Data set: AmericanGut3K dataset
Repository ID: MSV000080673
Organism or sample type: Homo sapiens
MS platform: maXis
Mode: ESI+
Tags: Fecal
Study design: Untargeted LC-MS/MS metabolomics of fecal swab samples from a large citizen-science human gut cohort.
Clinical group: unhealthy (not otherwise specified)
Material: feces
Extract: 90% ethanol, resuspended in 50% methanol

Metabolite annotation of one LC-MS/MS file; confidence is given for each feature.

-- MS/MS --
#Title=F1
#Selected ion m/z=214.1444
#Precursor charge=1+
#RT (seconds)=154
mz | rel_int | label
110.056 | 2 | 
122.062 | 2 | 
122.095 | 5 | C8H12N+ (loss of C3H8O3)
123.068 | 5 | C7H9NO+•
124.076 | 35 | C7H10NO+ (loss of C4H10O2)
125.916 | 2 | 
126.091 | 3 | C7H12NO+ (loss of C4H8O2)
133.932 | 3 | 
134.110 | 2 | 
136.112 | 3 | C9H14N+ (loss of C2H6O3)
138.093 | 27 | 
140.107 | 5 | C8H14NO+ (loss of C3H6O2)
149.100 | 2 | 
150.128 | 8 | C10H16N+ (loss of CH2O2 + H2O)
151.137 | 3 | 
153.108 | 2 | 
158.122 | 2 | 
159.100 | 2 | C8H15O3+ (loss of C3H5N)
161.068 | 2 | 
162.043 | 2 | 
167.018 | 2 | 
167.066 | 3 | 
178.122 | 10 | C11H16NO+ (loss of 2 H2O)
185.073 | 2 | 
192.945 | 2 | 
195.061 | 2 | 
196.134 | 9 | C11H18NO2+ (loss of H2O)
214.144 | 100 | C11H20NO3+ (precursor)
Assignment: Likely formula C11H19NO3 ([M+H]+, ion C11H20NO3+). Estimated probability 0.92.

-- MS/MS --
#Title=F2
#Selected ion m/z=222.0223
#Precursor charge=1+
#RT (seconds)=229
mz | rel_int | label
117.005 | 4 | 
118.040 | 5 | C8H6O+•
124.966 | 7 | 
132.046 | 3 | 
135.043 | 4 | C8H7O2+ (loss of C2HNOS)
144.040 | 2 | 
154.019 | 3 | 
158.047 | 4 | 
176.019 | 11 | 
186.014 | 4 | 
200.096 | 3 | 
203.985 | 5 | 
204.012 | 42 | C10H6NO2S+ (loss of H2O)
205.018 | 6 | 
222.023 | 100 | C10H8NO3S+ (precursor)
Assignment: Likely formula C10H7NO3S ([M+H]+, ion C10H8NO3S+). Estimated probability 0.94.
Chance of each structure for C10H7NO3S [M+H]+: 0.18 Aeruginoic acid, O=C(O)c1csc(-c2ccccc2O)n1; 0.03 2-(2-formylpyrrol-1-yl)thiophene-3-carboxylic acid, O=Cc1cccn1-c1sccc1C(=O)O; 0.79 not listed

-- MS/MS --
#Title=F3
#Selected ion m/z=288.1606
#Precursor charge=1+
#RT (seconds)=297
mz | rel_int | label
83.086 | 2 | C6H11+
84.081 | 5 | C5H10N+
85.103 | 2 | 
86.097 | 11 | C5H12N+
98.097 | 3 | C6H12N+ (loss of C11H10O3)
115.057 | 2 | 
116.057 | 3 | 
117.069 | 3 | C9H9+ (loss of C8H13NO3)
120.055 | 2 | 
131.050 | 15 | C9H7O+ (loss of C8H15NO2)
131.098 | 3 | 
135.044 | 14 | C8H7O2+ (loss of C9H15NO)
145.061 | 3 | 
151.097 | 4 | 
161.059 | 12 | C10H9O2+ (loss of C7H13NO)
162.063 | 2 | 
171.041 | 7 | 
172.047 | 3 | 
173.065 | 2 | 
201.054 | 35 | C12H9O3+ (loss of C5H13N)
202.058 | 16 | 
205.089 | 2 | 
215.184 | 4 | 
218.031 | 3 | 
241.054 | 3 | 
242.251 | 2 | 
286.142 | 22 | 
288.159 | 100 | C17H22NO3+ (precursor)
Assignment: Likely formula C17H21NO3 ([M+H]+, ion C17H22NO3+). Estimated probability 0.94.
Chance of each structure for C17H21NO3 [M+H]+: 0.15 5-(1,3-benzodioxol-5-yl)-1-piperidin-1-ylpent-4-en-1-one, O=C(CCC=Cc1ccc2c(c1)OCO2)N1CCCCC1 (in silico); 0.85 not listed

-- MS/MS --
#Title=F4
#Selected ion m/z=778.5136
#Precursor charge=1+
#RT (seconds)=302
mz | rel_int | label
89.059 | 16 | C4H9O2+
131.068 | 5 | 
133.086 | 28 | 
147.080 | 9 | C10H11O+
171.139 | 100 | C10H19O2+
172.141 | 5 | 
175.111 | 5 | C12H15O+
177.114 | 14 | C11H15NO+•
203.137 | 5 | 
205.125 | 4 | 
215.166 | 4 | 
221.139 | 4 | C10H21O5+
243.149 | 12 | 
265.161 | 4 | 
289.152 | 9 | 
289.222 | 11 | 
309.182 | 7 | C21H25O2+
349.178 | 5 | C23H25O3+
420.271 | 4 | 
437.237 | 7 | 
483.273 | 4 | 
735.949 | 4 | 
762.494 | 4 | 
769.814 | 4 | 
775.007 | 18 | 
776.441 | 4 | 
776.981 | 25 | 
778.517 | 62 | C36H76NO16+ (precursor)
Assignment: Composition C36H76NO16+; not identified further. This ion alone may not settle the call. Estimated probability 0.91.

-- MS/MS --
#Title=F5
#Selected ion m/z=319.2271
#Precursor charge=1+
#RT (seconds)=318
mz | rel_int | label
95.086 | 2 | C7H11+
109.100 | 5 | C8H13+
119.085 | 3 | C9H11+
121.102 | 7 | C9H13+ (loss of C11H18O3)
123.117 | 3 | C9H15+ (loss of C11H16O3)
131.088 | 2 | 
133.104 | 3 | 
135.118 | 3 | 
139.113 | 4 | 
147.118 | 4 | 
149.133 | 3 | C11H17+ (loss of C9H14O3)
151.113 | 2 | 
153.127 | 2 | C10H17O+ (loss of C10H14O2)
159.118 | 2 | 
161.138 | 2 | 
165.129 | 7 | 
191.144 | 3 | 
199.147 | 2 | C15H19+ (loss of C5H12O3)
215.178 | 2 | 
241.201 | 2 | 
255.210 | 11 | C19H27+ (loss of CH2O2 + H2O)
259.206 | 3 | C18H27O+ (loss of C2H4O2)
273.222 | 25 | C19H29O+ (loss of CH2O2)
274.222 | 5 | 
283.206 | 5 | C20H27O+ (loss of 2 H2O)
301.217 | 19 | C20H29O2+ (loss of H2O)
302.217 | 4 | 
319.226 | 100 | C20H31O3+ (precursor)
Assignment: Composition C20H31O3+; not identified further. Estimated probability 1.00.

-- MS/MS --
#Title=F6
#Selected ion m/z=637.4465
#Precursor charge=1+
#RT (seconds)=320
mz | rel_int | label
121.102 | 3 | 
255.211 | 8 | C19H27+
273.222 | 24 | C19H29O+
274.225 | 5 | 
283.206 | 2 | 
301.217 | 15 | C20H29O2+
302.220 | 3 | 
319.227 | 100 | C20H31O3+
320.231 | 20 | 
321.234 | 2 | 
637.447 | 3 | C40H61O6+ (precursor)
Assignment: Composition C40H61O6+; not identified further. Estimated probability 1.00.

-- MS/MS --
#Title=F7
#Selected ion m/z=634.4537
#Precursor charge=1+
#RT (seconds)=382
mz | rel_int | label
85.102 | 4 | 
87.045 | 3 | 
89.060 | 26 | C4H9O2+
103.038 | 6 | C4H7O3+
124.079 | 3 | 
127.151 | 6 | 
133.087 | 28 | 
135.080 | 4 | C9H11O+
159.117 | 4 | C12H15+
165.091 | 8 | C10H13O2+
177.113 | 9 | C8H17O4+
199.135 | 4 | C14H17N+•
221.139 | 7 | C10H21O5+
247.206 | 20 | C17H27O+
257.227 | 4 | C19H29+
273.217 | 5 | 
291.230 | 23 | C19H31O2+
317.248 | 3 | C21H33O2+
517.309 | 4 | 
519.291 | 4 | 
553.298 | 8 | 
577.329 | 4 | 
617.426 | 29 | C33H61O10+ (loss of NH3)
618.431 | 15 | 
631.349 | 4 | 
631.406 | 9 | 
632.383 | 4 | 
634.453 | 100 | C33H64NO10+ (precursor)
Assignment: Nonoxynol-9, CCCCCCCCCc1ccc(OCCOCCOCCOCCOCCOCCOCCOCCOCCO)cc1 or a close isomer (C33H60O10, [M+NH4]+). Estimated probability 0.92.
Chance of each structure for C33H60O10 [M+NH4]+: 0.42 Nonoxynol-9, CCCCCCCCCc1ccc(OCCOCCOCCOCCOCCOCCOCCOCCOCCO)cc1; 0.08 CCCCCCC(C)(C)c1ccc(OCCOCCOCCOCCOCCOCCOCCOCCOCCO)cc1; 0.04 CCC(C)CC(C)(CC)c1ccc(OCCOCCOCCOCCOCCOCCOCCOCCOCCO)cc1; 0.46 not listed

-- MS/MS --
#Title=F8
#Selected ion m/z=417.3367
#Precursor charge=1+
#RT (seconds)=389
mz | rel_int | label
111.117 | 7 | C8H15+
123.116 | 5 | C9H15+
129.098 | 4 | 
131.086 | 6 | C10H11+
137.059 | 98 | C8H9O2+
137.095 | 5 | 
138.067 | 3 | 
149.061 | 5 | 
149.099 | 5 | 
165.092 | 15 | 
175.074 | 4 | 
175.112 | 3 | 
177.092 | 15 | C11H13O2+
178.094 | 3 | 
179.107 | 6 | C11H15O2+
185.138 | 5 | 
203.109 | 6 | 
207.103 | 12 | 
208.107 | 3 | 
217.116 | 5 | 
219.098 | 4 | 
241.183 | 4 | 
249.257 | 4 | C18H33+ (loss of C9H12O3)
271.159 | 3 | 
399.287 | 8 | 
400.288 | 4 | 
415.235 | 3 | 
417.336 | 100 | C27H45O3+ (precursor)
Assignment: Composition C27H45O3+; not identified further. Estimated probability 0.93.
Chance of each structure for C27H46O4 [M+H-H2O]+: 0.29 [16]-Gingerol, CCCCCCCCCCCCCCCC(O)CC(=O)CCc1ccc(O)c(OC)c1; 0.71 not listed

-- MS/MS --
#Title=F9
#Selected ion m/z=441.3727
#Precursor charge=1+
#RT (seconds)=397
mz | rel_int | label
95.086 | 21 | C7H11+
96.091 | 12 | 
111.080 | 20 | C7H11O+
119.086 | 16 | C9H11+
121.100 | 18 | 
135.118 | 29 | 
139.111 | 16 | C9H15O+
145.100 | 15 | C11H13+
147.116 | 17 | C11H15+
161.130 | 13 | 
163.149 | 39 | C12H19+
165.090 | 23 | C10H13O2+
177.167 | 20 | 
187.147 | 16 | C14H19+
189.160 | 21 | 
193.159 | 19 | C13H21O+
201.165 | 13 | C15H21+
203.181 | 33 | 
204.180 | 12 | 
215.179 | 24 | C16H23+
219.173 | 27 | C15H23O+
221.194 | 27 | 
229.195 | 12 | C17H25+
261.219 | 14 | 
405.363 | 17 | 
423.363 | 59 | C30H47O+ (loss of H2O)
424.370 | 12 | C30H48O+•
441.373 | 100 | C30H49O2+ (precursor)
Assignment: Composition C30H49O2+; not identified further. Estimated probability 1.00.

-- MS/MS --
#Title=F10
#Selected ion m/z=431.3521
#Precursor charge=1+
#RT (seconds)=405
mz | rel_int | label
83.085 | 2 | 
95.083 | 2 | 
107.087 | 1 | 
111.122 | 1 | 
123.080 | 4 | C8H11O+
139.147 | 2 | 
151.076 | 65 | C9H11O2+
152.080 | 5 | 
165.091 | 2 | 
177.092 | 4 | 
191.109 | 5 | 
203.106 | 6 | C13H15O2+
205.119 | 3 | 
217.121 | 3 | C14H17O2+
221.118 | 10 | C13H17O3+
231.139 | 4 | C15H19O2+
293.284 | 2 | 
325.278 | 1 | 
413.345 | 7 | 
414.350 | 2 | 
431.353 | 100 | C28H47O3+ (precursor)
Assignment: Composition C28H47O3+; not identified further. Estimated probability 1.00.

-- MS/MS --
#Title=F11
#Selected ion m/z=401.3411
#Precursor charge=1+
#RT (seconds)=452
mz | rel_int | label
83.084 | 3 | 
95.959 | 3 | 
97.101 | 2 | 
111.117 | 4 | C8H15+
137.060 | 100 | C8H9O2+
138.066 | 7 | 
147.068 | 2 | 
151.075 | 10 | C9H11O2+
153.164 | 3 | 
163.076 | 10 | C10H11O2+
165.092 | 2 | 
177.092 | 33 | 
178.092 | 4 | 
191.108 | 5 | 
193.121 | 2 | 
224.257 | 2 | 
239.178 | 3 | 
247.169 | 2 | 
252.016 | 2 | 
275.201 | 3 | 
320.283 | 3 | 
399.361 | 4 | 
401.340 | 14 | C27H45O2+ (precursor)
Assignment: Composition C27H45O2+; not identified further. Class: Prenol lipids. Estimated probability 0.99.
Chance of each structure for C27H44O2 [M+H]+: 0.30 CC(=CCCC1(C)CCc2cc(O)cc(C)c2O1)CCCC(C)CCCC(C)C; 0.70 not listed

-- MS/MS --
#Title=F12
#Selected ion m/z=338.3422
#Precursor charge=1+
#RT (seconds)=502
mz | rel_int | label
81.071 | 2 | C6H9+
83.086 | 6 | C6H11+
85.101 | 2 | C6H13+
95.086 | 3 | C7H11+
97.065 | 2 | C6H9O+
97.102 | 5 | C7H13+
100.076 | 2 | C5H10NO+
109.101 | 2 | C8H13+
111.117 | 3 | C8H15+
114.091 | 4 | C6H12NO+
121.101 | 3 | C9H13+
128.107 | 3 | C7H14NO+
135.117 | 3 | C10H15+
142.123 | 3 | C8H16NO+ (loss of C14H28)
149.133 | 3 | C11H17+ (loss of C11H27NO)
156.139 | 2 | C9H18NO+ (loss of C13H26)
163.148 | 2 | C12H19+ (loss of C10H25NO)
170.155 | 2 | C10H20NO+ (loss of C12H24)
184.170 | 2 | C11H22NO+ (loss of C11H22)
198.185 | 2 | C12H24NO+ (loss of C10H20)
226.217 | 2 | C14H28NO+ (loss of C8H16)
240.232 | 2 | C15H30NO+ (loss of C7H14)
268.264 | 2 | C17H34NO+ (loss of C5H10)
303.304 | 6 | C22H39+ (loss of H2O + NH3)
304.309 | 2 | 
321.315 | 18 | C22H41O+ (loss of NH3)
322.319 | 4 | 
338.342 | 100 | C22H44NO+ (precursor)
Assignment: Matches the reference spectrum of FA 22:1 amide: C22H43NO, ion [M+H]+.

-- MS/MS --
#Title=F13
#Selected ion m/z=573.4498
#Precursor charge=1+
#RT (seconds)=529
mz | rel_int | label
117.093 | 11 | 
119.086 | 14 | C9H11+
125.097 | 12 | 
131.086 | 9 | C10H11+
145.098 | 30 | 
147.120 | 11 | 
149.132 | 10 | C11H17+
159.119 | 13 | 
161.133 | 18 | C12H17+
173.135 | 11 | 
199.145 | 10 | 
213.168 | 14 | 
279.210 | 11 | C21H27+
309.258 | 56 | C23H33+
310.265 | 14 | C23H34+•
337.251 | 21 | 
355.263 | 100 | C24H35O2+
356.264 | 36 | 
357.277 | 27 | C24H37O2+
461.359 | 20 | C29H49O4+ (loss of C7H12O)
555.407 | 12 | 
555.444 | 12 | 
557.450 | 15 | 
557.491 | 9 | 
559.472 | 21 | 
570.721 | 13 | 
571.721 | 12 | 
573.443 | 11 | C36H61O5+ (precursor)
Assignment: Composition C36H61O5+; not identified further. Estimated probability 0.91.

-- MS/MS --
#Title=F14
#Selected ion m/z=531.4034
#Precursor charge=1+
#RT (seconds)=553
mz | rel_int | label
121.065 | 3 | 
136.087 | 4 | 
137.097 | 4 | C9H13O+
147.082 | 2 | 
149.098 | 4 | 
153.092 | 4 | 
164.084 | 19 | C10H12O2+•
165.091 | 94 | C10H13O2+
166.095 | 9 | 
205.121 | 5 | 
265.107 | 38 | C14H17O5+
266.109 | 6 | 
430.381 | 100 | C29H50O2+•
431.386 | 35 | 
432.388 | 6 | 
513.398 | 3 | 
531.403 | 13 | C33H55O5+ (precursor)
Assignment: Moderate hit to vitamin e succinate, Cc1c(C)c2c(c(C)c1OC(=O)CCC(=O)O)CCC(C)(CCCC(C)CCCC(C)CCCC(C)C)O2; C33H54O5 as [M+H]+. The formula is firmer than the structure. The spectrum does not place double bonds or branches.

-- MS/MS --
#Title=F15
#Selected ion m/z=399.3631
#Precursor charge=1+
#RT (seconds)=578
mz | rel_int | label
97.065 | 18 | C6H9O+
109.065 | 24 | C7H9O+
111.116 | 9 | C8H15+
123.079 | 4 | C8H11O+
123.114 | 3 | 
148.125 | 3 | C11H16+•
149.130 | 4 | 
161.129 | 3 | 
177.126 | 3 | C12H17O+
181.200 | 5 | 
191.137 | 4 | 
213.169 | 8 | 
297.262 | 2 | 
306.217 | 4 | 
311.186 | 4 | 
315.287 | 5 | 
328.308 | 3 | 
336.304 | 4 | 
381.319 | 3 | 
381.353 | 4 | C28H45+ (loss of H2O)
397.176 | 5 | 
397.255 | 3 | 
397.286 | 4 | 
397.383 | 4 | 
399.361 | 100 | C28H47O+ (precursor)
Assignment: Likely formula C28H46O ([M+H]+, ion C28H47O+). Estimated probability 0.90.
Chance of each structure for C28H46O [M+H]+: 0.35 CCC(C)CCCC(C)C1CCC2C3CCC4=CC(=O)CCC4(C)C3CCC12C; 0.22 campest-4-en-3-one, CC(C)C(C)CCC(C)C1CCC2C3CCC4=CC(=O)CCC4(C)C3CCC12C; 0.05 CC(C)CCCC(C)C1CCC2C3C(C)CC4=CC(=O)CCC4(C)C3CCC12C; 0.03 CCC(CCCC(C)C)C1CCC2C3CCC4=CC(=O)CCC4(C)C3CCC12C; 0.35 not listed
